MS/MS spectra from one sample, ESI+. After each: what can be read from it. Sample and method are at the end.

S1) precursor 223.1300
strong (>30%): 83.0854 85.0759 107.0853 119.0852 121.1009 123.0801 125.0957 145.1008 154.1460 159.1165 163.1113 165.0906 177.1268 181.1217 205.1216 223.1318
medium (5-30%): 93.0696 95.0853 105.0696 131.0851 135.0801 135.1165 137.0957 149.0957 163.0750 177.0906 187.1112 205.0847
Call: The ion is C13H19O3+. RT = 317 s.
Peak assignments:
  m/z 83.0854 C6H11+
  m/z 93.0696 C7H9+
  m/z 95.0853 C7H11+
  m/z 105.0696 C8H9+
  m/z 107.0853 C8H11+
  m/z 119.0852 C9H11+
  m/z 123.0801 C8H11O+
  m/z 125.0957 C8H13O+ (C5H6O2 lost)
  m/z 131.0851 C10H11+ (C3H8O3 lost)
  m/z 135.0801 C9H11O+ (C4H8O2 lost)
  m/z 135.1165 C10H15+ (C3H4O3 lost)
  m/z 137.0957 C9H13O+ (C4H6O2 lost)
  m/z 149.0957 C10H13O+ (C3H6O2 lost)
  m/z 163.0750 C10H11O2+ (C3H8O lost)
  m/z 163.1113 C11H15O+ (C2H4O2 lost)
  m/z 165.0906 C10H13O2+ (C3H6O lost)
  m/z 177.0906 C11H13O2+ (C2H6O lost)
  m/z 177.1268 C12H17O+ (CH2O2 lost)
  m/z 181.1217 C11H17O2+ (C2H2O lost)
  m/z 187.1112 C13H15O+ (2 H2O lost)
  m/z 205.1216 C13H17O2+ (H2O lost)
  m/z 223.1318 precursor

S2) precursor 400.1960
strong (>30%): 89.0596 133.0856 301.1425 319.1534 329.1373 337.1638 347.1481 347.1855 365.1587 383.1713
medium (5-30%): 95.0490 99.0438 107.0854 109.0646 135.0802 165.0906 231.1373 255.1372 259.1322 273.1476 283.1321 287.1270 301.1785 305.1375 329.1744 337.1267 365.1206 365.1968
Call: Likely formula C19H26O8 ([M+NH4]+, ion C19H30NO8+). RT = 320 s.
Peak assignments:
  m/z 89.0596 C4H9O2+
  m/z 95.0490 C6H7O+
  m/z 99.0438 C5H7O2+
  m/z 107.0854 C8H11+
  m/z 109.0646 C7H9O+
  m/z 135.0802 C9H11O+
  m/z 165.0906 C10H13O2+
  m/z 231.1373 C15H19O2+
  m/z 255.1372 C17H19O2+
  m/z 259.1322 C16H19O3+
  m/z 273.1476 C17H21O3+
  m/z 283.1321 C18H19O3+
  m/z 287.1270 C17H19O4+
  m/z 301.1425 C18H21O4+ (CH9NO4 lost)
  m/z 305.1375 C17H21O5+ (C2H9NO3 lost)
  m/z 319.1534 C18H23O5+ (CH7NO3 lost)
  m/z 329.1373 C19H21O5+ (H9NO3 lost)
  m/z 337.1267 C17H21O7+ (C2H9NO lost)
  m/z 337.1638 C18H25O6+ (CH5NO2 lost)
  m/z 347.1481 C19H23O6+ (2 H2O + NH3 lost)
  m/z 365.1587 C19H25O7+ (H2O + NH3 lost)

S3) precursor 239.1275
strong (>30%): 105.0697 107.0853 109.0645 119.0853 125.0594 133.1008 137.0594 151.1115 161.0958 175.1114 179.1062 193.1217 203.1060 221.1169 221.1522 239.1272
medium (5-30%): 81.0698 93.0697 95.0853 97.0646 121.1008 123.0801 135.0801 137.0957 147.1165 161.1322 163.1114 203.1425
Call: Likely formula C13H18O4 ([M+H]+, ion C13H19O4+). RT = 321 s.
Peak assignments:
  m/z 81.0698 C6H9+
  m/z 93.0697 C7H9+
  m/z 95.0853 C7H11+
  m/z 97.0646 C6H9O+
  m/z 105.0697 C8H9+
  m/z 107.0853 C8H11+
  m/z 109.0645 C7H9O+
  m/z 119.0853 C9H11+
  m/z 123.0801 C8H11O+
  m/z 125.0594 C7H9O2+
  m/z 135.0801 C9H11O+
  m/z 137.0594 C8H9O2+
  m/z 137.0957 C9H13O+
  m/z 147.1165 C11H15+ (C2H4O4 lost)
  m/z 151.1115 C10H15O+ (C3H4O3 lost)
  m/z 161.0958 C11H13O+ (C2H6O3 lost)
  m/z 161.1322 C12H17+ (CH2O4 lost)
  m/z 163.1114 C11H15O+ (C2H4O3 lost)
  m/z 175.1114 C12H15O+ (CH2O2 + H2O lost)
  m/z 179.1062 C11H15O2+ (C2H4O2 lost)
  m/z 193.1217 C12H17O2+ (CH2O2 lost)
  m/z 203.1060 C13H15O2+ (2 H2O lost)
  m/z 221.1169 C13H17O3+ (H2O lost)
  m/z 239.1272 precursor

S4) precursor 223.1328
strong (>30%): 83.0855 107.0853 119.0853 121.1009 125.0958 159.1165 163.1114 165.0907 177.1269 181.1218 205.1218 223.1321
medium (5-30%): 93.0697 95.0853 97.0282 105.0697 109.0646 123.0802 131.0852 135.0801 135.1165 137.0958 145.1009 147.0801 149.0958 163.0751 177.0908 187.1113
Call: The ion is C13H19O3+. RT = 323 s.
Peak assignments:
  m/z 83.0855 C6H11+
  m/z 93.0697 C7H9+
  m/z 95.0853 C7H11+
  m/z 97.0282 C5H5O2+
  m/z 105.0697 C8H9+
  m/z 107.0853 C8H11+
  m/z 109.0646 C7H9O+
  m/z 119.0853 C9H11+
  m/z 123.0802 C8H11O+
  m/z 125.0958 C8H13O+ (C5H6O2 lost)
  m/z 131.0852 C10H11+ (C3H8O3 lost)
  m/z 135.0801 C9H11O+ (C4H8O2 lost)
  m/z 135.1165 C10H15+ (C3H4O3 lost)
  m/z 137.0958 C9H13O+ (C4H6O2 lost)
  m/z 147.0801 C10H11O+ (C3H8O2 lost)
  m/z 149.0958 C10H13O+ (C3H6O2 lost)
  m/z 163.0751 C10H11O2+ (C3H8O lost)
  m/z 163.1114 C11H15O+ (C2H4O2 lost)
  m/z 165.0907 C10H13O2+ (C3H6O lost)
  m/z 177.0908 C11H13O2+ (C2H6O lost)
  m/z 177.1269 C12H17O+ (CH2O2 lost)
  m/z 181.1218 C11H17O2+ (C2H2O lost)
  m/z 187.1113 C13H15O+ (2 H2O lost)
  m/z 205.1218 C13H17O2+ (H2O lost)
  m/z 223.1321 precursor

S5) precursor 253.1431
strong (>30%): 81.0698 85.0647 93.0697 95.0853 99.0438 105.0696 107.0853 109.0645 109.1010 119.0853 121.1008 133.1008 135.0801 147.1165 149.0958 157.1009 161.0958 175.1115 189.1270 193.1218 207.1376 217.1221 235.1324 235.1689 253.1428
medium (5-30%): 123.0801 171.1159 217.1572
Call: The ion is C14H21O4+. RT = 326 s.
Peak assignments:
  m/z 81.0698 C6H9+
  m/z 85.0647 C5H9O+
  m/z 93.0697 C7H9+
  m/z 95.0853 C7H11+
  m/z 99.0438 C5H7O2+
  m/z 105.0696 C8H9+
  m/z 107.0853 C8H11+
  m/z 109.0645 C7H9O+
  m/z 109.1010 C8H13+
  m/z 119.0853 C9H11+
  m/z 123.0801 C8H11O+
  m/z 135.0801 C9H11O+
  m/z 147.1165 C11H15+
  m/z 149.0958 C10H13O+
  m/z 157.1009 C12H13+ (C2H8O4 lost)
  m/z 161.0958 C11H13O+ (C3H8O3 lost)
  m/z 171.1159 C13H15+ (CH6O4 lost)
  m/z 175.1115 C12H15O+ (C2H6O3 lost)
  m/z 189.1270 C13H17O+ (CH2O2 + H2O lost)
  m/z 193.1218 C12H17O2+ (C2H4O2 lost)
  m/z 207.1376 C13H19O2+ (CH2O2 lost)
  m/z 217.1221 C14H17O2+ (2 H2O lost)
  m/z 235.1324 C14H19O3+ (H2O lost)
  m/z 253.1428 precursor

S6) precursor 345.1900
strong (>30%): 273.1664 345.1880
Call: No confident match or formula. RT = 326 s

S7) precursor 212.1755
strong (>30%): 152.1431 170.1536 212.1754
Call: Likely formula C11H21N3O ([M+H]+, ion C11H22N3O+). RT = 326 s.
Peak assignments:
  m/z 152.1431 C10H18N+ (CH4N2O lost)
  m/z 170.1536 C10H20NO+ (CH2N2 lost)
  m/z 212.1754 precursor

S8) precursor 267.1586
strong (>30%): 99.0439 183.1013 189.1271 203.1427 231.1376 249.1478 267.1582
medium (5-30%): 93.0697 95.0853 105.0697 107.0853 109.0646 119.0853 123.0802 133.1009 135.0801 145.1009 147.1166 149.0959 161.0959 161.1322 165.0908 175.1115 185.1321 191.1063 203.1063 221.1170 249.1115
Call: The ion is C15H23O4+. RT = 327 s.
Peak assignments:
  m/z 93.0697 C7H9+
  m/z 95.0853 C7H11+
  m/z 99.0439 C5H7O2+
  m/z 105.0697 C8H9+
  m/z 107.0853 C8H11+
  m/z 109.0646 C7H9O+
  m/z 119.0853 C9H11+
  m/z 123.0802 C8H11O+
  m/z 135.0801 C9H11O+
  m/z 147.1166 C11H15+
  m/z 149.0959 C10H13O+
  m/z 161.0959 C11H13O+
  m/z 161.1322 C12H17+
  m/z 165.0908 C10H13O2+
  m/z 175.1115 C12H15O+ (C3H8O3 lost)
  m/z 183.1013 C10H15O3+ (C5H8O lost)
  m/z 185.1321 C14H17+ (CH6O4 lost)
  m/z 189.1271 C13H17O+ (C2H6O3 lost)
  m/z 191.1063 C12H15O2+ (C3H8O2 lost)
  m/z 203.1063 C13H15O2+ (C2H8O2 lost)
  m/z 203.1427 C14H19O+ (CH2O2 + H2O lost)
  m/z 221.1170 C13H17O3+ (C2H6O lost)
  m/z 231.1376 C15H19O2+ (2 H2O lost)
  m/z 249.1478 C15H21O3+ (H2O lost)
  m/z 267.1582 precursor
